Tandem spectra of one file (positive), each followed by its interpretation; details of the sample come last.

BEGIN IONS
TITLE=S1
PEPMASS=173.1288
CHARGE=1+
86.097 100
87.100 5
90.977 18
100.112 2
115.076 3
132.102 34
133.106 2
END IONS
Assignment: The ion is C8H17N2O2+. Class: Carboxylic acids and derivatives. RT 406 s.
Annotated peaks: 132.102 = C6H14NO2+ loss of C2H3N; 86.097 = C5H12N+ loss of C3H5NO2

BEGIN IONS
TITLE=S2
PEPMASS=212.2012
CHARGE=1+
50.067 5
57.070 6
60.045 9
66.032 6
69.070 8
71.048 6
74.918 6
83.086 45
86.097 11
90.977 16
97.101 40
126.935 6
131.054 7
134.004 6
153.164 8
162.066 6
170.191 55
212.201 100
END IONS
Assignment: The ion is C13H26NO+. RT 409 s.
Annotated peaks: 212.201 = C13H26NO+ (precursor); 170.191 = C11H24N+ loss of C2H2O; 153.164 = C11H21+ loss of C2H5NO; 97.101 = C7H13+ loss of C6H13NO; 86.097 = C5H12N+ loss of C8H14O; 83.086 = C6H11+ loss of C7H15NO; 69.070 = C5H9+ loss of C8H17NO; 60.045 = C2H6NO+ loss of C11H20; 57.070 = C4H9+ loss of C9H17NO

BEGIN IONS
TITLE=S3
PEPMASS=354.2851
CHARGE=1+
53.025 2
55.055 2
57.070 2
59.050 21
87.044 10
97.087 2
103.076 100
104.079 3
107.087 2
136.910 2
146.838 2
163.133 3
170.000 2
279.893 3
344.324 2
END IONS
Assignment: Likely formula C17H36O6 ([M+NH4]+, ion C17H40NO6+). Class: Organooxygen compounds. RT 382 s.
Chance of each structure for C17H36O6 [M+NH4]+: CCCCOCCOCCOCOCCOCCOCCCC 0.42; other 0.58
Annotated peaks: 103.076 = C5H11O2+; 87.044 = C4H7O2+; 59.050 = C3H7O+

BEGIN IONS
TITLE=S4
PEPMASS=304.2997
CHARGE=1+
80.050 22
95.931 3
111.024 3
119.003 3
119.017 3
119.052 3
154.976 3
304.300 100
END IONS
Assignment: The ion is C21H38N+. Class: Pyridines and derivatives. RT 415 s.
Annotated peaks: 304.300 = C21H38N+ (precursor); 80.050 = C5H6N+

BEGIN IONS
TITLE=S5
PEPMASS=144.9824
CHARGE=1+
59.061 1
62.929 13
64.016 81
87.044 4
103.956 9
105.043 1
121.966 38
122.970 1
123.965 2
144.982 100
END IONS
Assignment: Not annotated. RT 412 s.

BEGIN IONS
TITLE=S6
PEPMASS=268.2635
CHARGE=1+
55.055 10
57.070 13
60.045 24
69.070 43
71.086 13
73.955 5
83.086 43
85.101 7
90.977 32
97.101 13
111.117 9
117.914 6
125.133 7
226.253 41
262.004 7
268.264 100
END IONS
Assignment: Ion formula probably C17H34NO+. RT 412 s.
Annotated peaks: 268.264 = C17H34NO+ (precursor); 226.253 = C15H32N+ loss of C2H2O; 125.133 = C9H17+ loss of C8H17NO; 111.117 = C8H15+ loss of C9H19NO; 97.101 = C7H13+ loss of C10H21NO; 85.101 = C6H13+ loss of C11H21NO; 83.086 = C6H11+ loss of C11H23NO; 71.086 = C5H11+ loss of C12H23NO; 69.070 = C5H9+ loss of C12H25NO; 60.045 = C2H6NO+; 57.070 = C4H9+; 55.055 = C4H7+

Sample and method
Sample origin: Staphylococcus aureus
Acquired on: Q Exactive
Study design: Exometabolomics of Staphylococcus aureus USA300 grown in two media, RPMI with 10% LB and cation-adjusted Mueller-Hinton broth.
Preparation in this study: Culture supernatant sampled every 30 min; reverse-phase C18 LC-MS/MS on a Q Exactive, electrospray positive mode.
This injection: strain: USA300; material: culture supernatant; medium: RPMI + 10% LB; method: C18 reverse phase, positive ESI, Q Exactive; time: 30 min
Project: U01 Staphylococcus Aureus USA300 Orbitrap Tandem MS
Keywords: RPMI, CA-MHB, Exometabolomics
MassIVE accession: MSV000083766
